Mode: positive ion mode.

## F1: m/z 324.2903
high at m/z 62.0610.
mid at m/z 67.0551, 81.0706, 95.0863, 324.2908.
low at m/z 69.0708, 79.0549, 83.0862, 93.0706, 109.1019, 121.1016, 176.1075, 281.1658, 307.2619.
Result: Fragment formulas: 109.1019 C8H13+, 95.0863 C7H11+, 81.0706 C6H9+, 69.0708 C5H9+, 67.0551 C5H7+, 62.0610 C2H8NO+. [M+H]+ of NAE 18:2, C20H37NO2. (p = 0.98). Eluted at 23.8 min.

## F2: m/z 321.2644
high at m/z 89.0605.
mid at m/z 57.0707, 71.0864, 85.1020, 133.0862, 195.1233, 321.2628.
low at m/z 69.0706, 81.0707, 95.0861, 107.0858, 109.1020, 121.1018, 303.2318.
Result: Fragments: 195.1233 C8H19O5+, 85.1020 C6H13+, 71.0864 C5H11+. Likely formula C17H36O5 ([M+H]+, ion C17H37O5+). Class: Organooxygen compounds. (p = 0.94). Eluted at 22.3 min.
Candidates for C17H36O5 [M+H]+, with the chance of each: 2-[2-[2-(2-nonoxyethoxy)ethoxy]ethoxy]ethanol, CCCCCCCCCOCCOCCOCCOCCO 0.30 | 2-[2-[2-[2-(7-methyloctoxy)ethoxy]ethoxy]ethoxy]ethanol, CC(C)CCCCCCOCCOCCOCCOCCO 0.04 | other 0.66

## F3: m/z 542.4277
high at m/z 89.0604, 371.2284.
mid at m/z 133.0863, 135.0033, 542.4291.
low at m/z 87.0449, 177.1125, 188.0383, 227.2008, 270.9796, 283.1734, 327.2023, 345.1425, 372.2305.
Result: Main product ions: 177.1125 C8H17O4+, 133.0863 C6H13O3+, 89.0604 C4H9O2+, 87.0449 C4H7O2+. Likely formula C27H56O9 ([M+NH4]+, ion C27H60NO9+). Class: Organooxygen compounds. (p = 0.96). Eluted at 23.4 min.
Candidates for C27H56O9 [M+NH4]+, with the chance of each: CCCCCCCCCCCOCCOCCOCCOCCOCCOCCOCCOCCO 0.18 | CCCCCCCCCC(C)OCCOCCOCCOCCOCCOCCOCCOCCO (in silico) 0.10 | CCCCCCCCC(CC)OCCOCCOCCOCCOCCOCCOCCOCCO (in silico) 0.04 | other 0.68

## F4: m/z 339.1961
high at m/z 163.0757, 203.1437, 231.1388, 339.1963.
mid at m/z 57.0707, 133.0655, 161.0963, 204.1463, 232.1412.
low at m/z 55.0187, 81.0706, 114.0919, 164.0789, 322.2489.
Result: Peaks explained: 231.1388 C15H19O2+, 203.1437 C14H19O+, 163.0757 C10H11O2+, 133.0655 C9H9O+. Likely formula C22H26O3 ([M+H]+, ion C22H27O3+). (p = 0.93). Eluted at 23.6 min.

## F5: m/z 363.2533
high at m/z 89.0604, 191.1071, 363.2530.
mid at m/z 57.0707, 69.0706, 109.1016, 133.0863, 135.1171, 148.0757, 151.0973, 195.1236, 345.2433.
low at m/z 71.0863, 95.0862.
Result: Peaks explained: 191.1071 C12H15O2+, 151.0973 C6H15O4+, 135.1171 C10H15+, 109.1016 C8H13+, 69.0706 C5H9+, 57.0707 C4H9+. The ion is C22H35O4+. (p = 0.98). Eluted at 22.7 min.

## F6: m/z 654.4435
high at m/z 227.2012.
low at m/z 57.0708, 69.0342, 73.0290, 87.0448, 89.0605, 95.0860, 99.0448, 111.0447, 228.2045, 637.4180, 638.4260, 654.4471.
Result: Peaks explained: 637.4180 C32H61O12+, 227.2012 C14H27O2+, 89.0605 C4H9O2+. Likely formula C32H60O12 ([M+NH4]+, ion C32H64NO12+). (p = 0.88). Eluted at 23.3 min.
Candidates for C32H60O12 [M+NH4]+, with the chance of each: CCCCCCCCCCCC(=O)OCCOCCOCCOCCOCCOCCOCCOC(=O)CCCCC(=O)O 0.10 | CCCCCCCCCCCC(=O)OCCOCCOCCOCCOCCOCCOCCOC1COC2C(O)COC12 (in silico) 0.03 | other 0.87

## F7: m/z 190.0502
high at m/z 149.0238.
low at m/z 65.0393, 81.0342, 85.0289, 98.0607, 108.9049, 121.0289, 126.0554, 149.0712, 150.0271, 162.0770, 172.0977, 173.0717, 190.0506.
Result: Main product ions: 149.0238 C8H5O3+, 121.0289 C7H5O2+. The ion is C10H8NO3+. (p = 0.99). Eluted at 22.9 min.

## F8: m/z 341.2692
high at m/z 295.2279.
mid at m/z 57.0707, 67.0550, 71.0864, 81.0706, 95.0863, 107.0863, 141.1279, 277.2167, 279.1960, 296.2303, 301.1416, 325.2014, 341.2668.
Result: Likely formula C20H36O4 ([M+H]+, ion C20H37O4+). (p = 0.92). Eluted at 22.3 min.

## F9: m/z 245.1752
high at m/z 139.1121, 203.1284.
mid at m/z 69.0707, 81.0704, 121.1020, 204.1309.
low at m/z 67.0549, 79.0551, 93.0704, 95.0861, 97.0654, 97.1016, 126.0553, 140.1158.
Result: Main product ions: 203.1284 C10H19O4+, 139.1121 C9H15O+. Likely formula C13H24O4 ([M+H]+, ion C13H25O4+). Class: Fatty Acyls. (p = 0.96). Eluted at 24.2 min.

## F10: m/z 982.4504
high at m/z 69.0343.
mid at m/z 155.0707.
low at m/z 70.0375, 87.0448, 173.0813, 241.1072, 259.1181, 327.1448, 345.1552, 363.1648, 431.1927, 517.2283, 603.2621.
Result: Fragment formulas: 155.0707 C8H11O3+, 69.0343 C4H5O+. Likely formula C44H68O23 ([M+NH4]+, ion C44H72NO23+). (p = 0.91). Eluted at 22.3 min.
Candidates for C44H68O23 [M+NH4]+, with the chance of each: CC(O)CC(=O)OC(C)CC(=O)OC(C)CC(=O)OC(C)CC(=O)OC(C)CC(=O)OC(C)CC(=O)OC(C)CC(=O)OC(C)CC(=O)OC(C)CC(=O)OC(C)CC(=O)OC(C)CC(=O)O (in silico) 0.19 | other 0.81

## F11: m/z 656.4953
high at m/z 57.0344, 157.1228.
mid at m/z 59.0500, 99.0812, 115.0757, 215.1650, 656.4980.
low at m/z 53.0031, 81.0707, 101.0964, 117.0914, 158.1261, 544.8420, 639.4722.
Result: Assigned ions: 157.1228 C9H17O2+, 59.0500 C3H7O+, 57.0344 C3H5O+. Likely formula C33H66O11 ([M+NH4]+, ion C33H70NO11+). Class: Organooxygen compounds. (p = 0.95). Eluted at 23.6 min.
Candidates for C33H66O11 [M+NH4]+, with the chance of each: C=CCOCC(C)OCC(C)OCC(C)OCC(C)OCC(C)OCC(C)OCC(C)OCC(C)OCC(C)OCC(C)O (in silico) 0.10 | C=CCOC(C)COC(C)COC(C)COC(C)COC(C)COC(C)COC(C)COC(C)COC(C)COC(C)CO (in silico) 0.08 | CCC(C)(C)C(=O)OCC(C)OCC(C)OCC(C)OCC(C)OCC(C)OCC(C)OCC(C)OCC(C)OCC(C)O 0.03 | C=CCOCCCOCCCOCCCOCCCOCCCOCCCOCCCOCCCOCCCOCC(C)O 0.03 | other 0.76

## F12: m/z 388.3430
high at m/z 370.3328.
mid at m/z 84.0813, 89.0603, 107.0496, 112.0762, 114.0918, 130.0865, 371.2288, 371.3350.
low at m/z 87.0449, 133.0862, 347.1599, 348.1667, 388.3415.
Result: Peaks explained: 370.3328 C22H44NO3+, 130.0865 C6H12NO2+. The ion is C22H46NO4+. (p = 0.94). Eluted at 22.3 min.

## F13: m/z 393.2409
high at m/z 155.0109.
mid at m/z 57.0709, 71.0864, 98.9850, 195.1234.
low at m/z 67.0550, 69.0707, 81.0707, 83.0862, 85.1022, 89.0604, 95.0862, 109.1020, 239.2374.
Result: Fragments: 155.0109 C3H8O5P+, 98.9850 H4O4P+, 71.0864 C5H11+, 57.0709 C4H9+. The ion is C19H38O6P+. Class: Glycerophospholipids. (p = 1.00). Eluted at 23.1 min.
Candidates for C19H37O6P [M+H]+, with the chance of each: CPA(16:0/0:0), CCCCCCCCCCCCCCCC(=O)OCC1COP(=O)(O)O1 0.30 | other 0.70

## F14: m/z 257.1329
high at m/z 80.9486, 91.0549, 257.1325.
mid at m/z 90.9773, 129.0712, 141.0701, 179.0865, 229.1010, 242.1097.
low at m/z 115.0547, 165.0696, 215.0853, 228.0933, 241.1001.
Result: Peaks explained: 179.0865 C14H11+, 141.0701 C11H9+, 129.0712 C10H9+, 91.0549 C7H7+. The ion is C20H17+. (p = 0.99). Eluted at 23.7 min.

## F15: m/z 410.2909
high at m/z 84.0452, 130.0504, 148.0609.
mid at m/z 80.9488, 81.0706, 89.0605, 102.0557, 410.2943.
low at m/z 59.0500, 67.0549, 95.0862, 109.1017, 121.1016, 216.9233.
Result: Peaks explained: 148.0609 C5H10NO4+, 130.0504 C5H8NO3+. Likely formula C23H39NO5 ([M+H]+, ion C23H40NO5+). Class: Carboxylic acids and derivatives. (p = 0.94). Eluted at 23.3 min.

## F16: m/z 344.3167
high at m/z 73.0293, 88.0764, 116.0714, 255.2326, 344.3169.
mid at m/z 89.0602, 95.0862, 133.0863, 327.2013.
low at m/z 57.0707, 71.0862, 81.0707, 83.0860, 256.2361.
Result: Fragment formulas: 255.2326 C16H31O2+, 116.0714 C5H10NO2+, 88.0764 C4H10NO+, 73.0293 C3H5O2+. The ion is C20H42NO3+. (p = 0.98). Eluted at 22.5 min.

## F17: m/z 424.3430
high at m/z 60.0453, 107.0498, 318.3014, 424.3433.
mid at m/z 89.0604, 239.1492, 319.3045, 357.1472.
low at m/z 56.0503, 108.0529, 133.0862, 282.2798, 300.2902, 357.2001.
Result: Fragment formulas: 107.0498 C7H7O+, 60.0453 C2H6NO+. The ion is C25H46NO4+. (p = 1.00). Eluted at 22.4 min.

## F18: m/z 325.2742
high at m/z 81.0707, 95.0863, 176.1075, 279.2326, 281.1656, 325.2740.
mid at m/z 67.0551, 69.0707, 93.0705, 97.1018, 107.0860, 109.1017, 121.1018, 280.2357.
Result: Fragments: 279.2326 C18H31O2+, 95.0863 C7H11+, 93.0705 C7H9+, 81.0707 C6H9+, 69.0707 C5H9+, 67.0551 C5H7+. The ion is C20H37O3+. (p = 1.00). Eluted at 23.7 min.

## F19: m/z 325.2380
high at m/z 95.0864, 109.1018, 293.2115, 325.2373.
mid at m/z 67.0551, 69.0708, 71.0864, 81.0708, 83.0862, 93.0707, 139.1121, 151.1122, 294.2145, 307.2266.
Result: Fragment formulas: 109.1018 C8H13+, 95.0864 C7H11+, 81.0708 C6H9+, 67.0551 C5H7+. The ion is C19H33O4+. (p = 1.00). Eluted at 22.5 min.

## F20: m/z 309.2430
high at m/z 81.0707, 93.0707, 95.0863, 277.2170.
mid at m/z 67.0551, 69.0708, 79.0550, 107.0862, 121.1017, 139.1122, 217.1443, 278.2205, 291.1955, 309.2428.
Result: The ion is C19H33O3+. (p = 1.00). Eluted at 22.7 min.
Candidates for C19H34O4 [M+H-H2O]+, with the chance of each: Avocadyne Acetate, C#CCCCCCCCCCCCC(O)CC(O)COC(C)=O 0.11 | other 0.89

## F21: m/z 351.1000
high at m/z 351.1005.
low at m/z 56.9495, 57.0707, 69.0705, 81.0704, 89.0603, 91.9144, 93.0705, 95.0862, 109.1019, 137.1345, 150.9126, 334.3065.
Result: Likely formula C19H20O4 ([M+K]+, ion C19H20KO4+). This ion alone may not settle the call. (p = 0.91). Eluted at 23.3 min.

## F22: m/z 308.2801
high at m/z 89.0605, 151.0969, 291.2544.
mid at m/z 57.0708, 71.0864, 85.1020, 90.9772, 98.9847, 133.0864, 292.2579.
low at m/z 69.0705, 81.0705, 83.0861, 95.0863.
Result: Likely formula C16H34O4 ([M+NH4]+, ion C16H38NO4+). Class: Organooxygen compounds. (p = 0.95). Eluted at 22.9 min.
Candidates for C16H34O4 [M+NH4]+, with the chance of each: 2-[2-(2-decoxyethoxy)ethoxy]ethanol, CCCCCCCCCCOCCOCCOCCO 0.49 | 2-[2-[2-(8-methylnonoxy)ethoxy]ethoxy]ethanol, CC(C)CCCCCCCOCCOCCOCCO 0.14 | 2-[2-[2-(3-methylnonoxy)ethoxy]ethoxy]ethanol, CCCCCCC(C)CCOCCOCCOCCO 0.06 | 2-[2-[2-(7-methylnonoxy)ethoxy]ethoxy]ethanol, CCC(C)CCCCCCOCCOCCOCCO 0.04 | other 0.27

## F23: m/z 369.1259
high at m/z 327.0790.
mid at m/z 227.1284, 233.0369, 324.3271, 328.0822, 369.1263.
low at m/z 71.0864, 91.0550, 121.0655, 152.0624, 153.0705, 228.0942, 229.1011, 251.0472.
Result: Assigned ions: 327.0790 C18H16O4P+, 251.0472 C12H12O4P+, 233.0369 C12H10O3P+, 153.0705 C12H9+. Likely formula C21H21O4P ([M+H]+, ion C21H22O4P+). Class: Organic phosphoric acids and derivatives. (p = 0.99). Eluted at 23.9 min.

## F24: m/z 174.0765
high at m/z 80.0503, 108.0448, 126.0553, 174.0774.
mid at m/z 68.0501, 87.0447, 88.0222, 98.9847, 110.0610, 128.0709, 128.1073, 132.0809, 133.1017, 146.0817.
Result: Assigned ions: 128.0709 C6H10NO2+, 126.0553 C6H8NO2+, 108.0448 C6H6NO+, 87.0447 C4H7O2+, 80.0503 C5H6N+, 68.0501 C4H6N+. Tentative composition C7H12NO4+. (p = 0.76). Eluted at 23.4 min.

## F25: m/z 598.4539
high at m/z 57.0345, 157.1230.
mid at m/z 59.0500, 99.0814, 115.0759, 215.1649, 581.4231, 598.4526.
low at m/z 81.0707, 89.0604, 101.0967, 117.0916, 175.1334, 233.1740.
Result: Likely formula C30H60O10 ([M+NH4]+, ion C30H64NO10+). Class: Organooxygen compounds. (p = 0.93). Eluted at 23.0 min.
Candidates for C30H60O10 [M+NH4]+, with the chance of each: C=CCOCC(C)OCC(C)OCC(C)OCC(C)OCC(C)OCC(C)OCC(C)OCC(C)OCC(C)O (in silico) 0.18 | C=CCOC(C)COC(C)COC(C)COC(C)COC(C)COC(C)COC(C)COC(C)COC(C)CO (in silico) 0.05 | other 0.77

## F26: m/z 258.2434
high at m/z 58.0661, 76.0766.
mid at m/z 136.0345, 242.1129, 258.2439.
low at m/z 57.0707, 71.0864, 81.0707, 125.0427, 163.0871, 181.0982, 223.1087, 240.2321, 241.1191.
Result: Likely formula C15H31NO2 ([M+H]+, ion C15H32NO2+). Class: Fatty Acyls. (p = 0.99). Eluted at 22.1 min.
Candidates for C15H31NO2 [M+H]+, with the chance of each: Lauric isopropanolamide, CCCCCCCCCCCC(=O)NCC(C)O 0.10 | other 0.90

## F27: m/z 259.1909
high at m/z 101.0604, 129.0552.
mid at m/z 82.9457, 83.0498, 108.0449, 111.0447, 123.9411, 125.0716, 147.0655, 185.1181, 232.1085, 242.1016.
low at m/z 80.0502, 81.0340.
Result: Main product ions: 147.0655 C6H11O4+, 129.0552 C6H9O3+, 111.0447 C6H7O2+, 101.0604 C5H9O2+. Likely formula C14H26O4 ([M+H]+, ion C14H27O4+). (p = 0.99). Eluted at 23.3 min.
Candidates for C14H26O4 [M+H]+, with the chance of each: dibutyladipate, CCCCOC(=O)CCCCC(=O)OCCCC 0.15 | Diisobutyl adipate, CC(C)COC(=O)CCCCC(=O)OCC(C)C 0.11 | other 0.74

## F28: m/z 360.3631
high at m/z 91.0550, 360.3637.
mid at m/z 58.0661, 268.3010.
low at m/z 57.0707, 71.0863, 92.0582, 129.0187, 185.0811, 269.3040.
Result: Fragment formulas: 91.0550 C7H7+, 58.0661 C3H8N+. Cetalkonium, CCCCCCCCCCCCCCCC[N+](C)(C)Cc1ccccc1 or a close isomer (C25H46N, [M]+). Class: Benzene and substituted derivatives. (p = 0.95). Eluted at 24.4 min.
Candidates for C25H46N [M]+, with the chance of each: Cetalkonium, CCCCCCCCCCCCCCCC[N+](C)(C)Cc1ccccc1 0.95 | other 0.05

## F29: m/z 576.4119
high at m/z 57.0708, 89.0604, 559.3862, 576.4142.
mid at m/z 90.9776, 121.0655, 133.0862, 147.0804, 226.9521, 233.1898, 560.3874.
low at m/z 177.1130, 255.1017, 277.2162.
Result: Main product ions: 559.3862 C30H55O9+, 133.0862 C6H13O3+, 89.0604 C4H9O2+, 57.0708 C4H9+. Likely formula C30H54O9 ([M+NH4]+, ion C30H58NO9+). (p = 0.94). Eluted at 23.1 min.
Candidates for C30H54O9 [M+NH4]+, with the chance of each: Anapoe-X-114, CC(C)(C)CC(C)(C)c1ccc(OCCOCCOCCOCCOCCOCCOCCOCCO)cc1 0.53 | CCCCCCCCc1ccc(OCCOCCOCCOCCOCCOCCOCCOCCO)cc1 0.11 | other 0.36

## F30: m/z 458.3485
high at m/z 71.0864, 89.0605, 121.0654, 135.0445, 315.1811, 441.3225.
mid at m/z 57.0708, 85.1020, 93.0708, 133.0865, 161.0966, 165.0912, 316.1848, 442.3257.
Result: Peaks explained: 441.3225 C25H45O6+, 315.1811 C16H27O6+, 135.0445 C8H7O2+. Likely formula C25H44O6 ([M+NH4]+, ion C25H48NO6+). (p = 0.99). Eluted at 23.9 min.
Candidates for C25H44O6 [M+NH4]+, with the chance of each: CCCCCCC(C)(C)c1ccc(OCCOCCOCCOCCOCCO)cc1 0.19 | CCCCCCCCCc1ccc(OCCOCCOCCOCCOCCO)cc1 0.11 | other 0.70

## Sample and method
Source: Cyrtopodium glutiniferum
Instrument: Q Exactive Plus
Preparation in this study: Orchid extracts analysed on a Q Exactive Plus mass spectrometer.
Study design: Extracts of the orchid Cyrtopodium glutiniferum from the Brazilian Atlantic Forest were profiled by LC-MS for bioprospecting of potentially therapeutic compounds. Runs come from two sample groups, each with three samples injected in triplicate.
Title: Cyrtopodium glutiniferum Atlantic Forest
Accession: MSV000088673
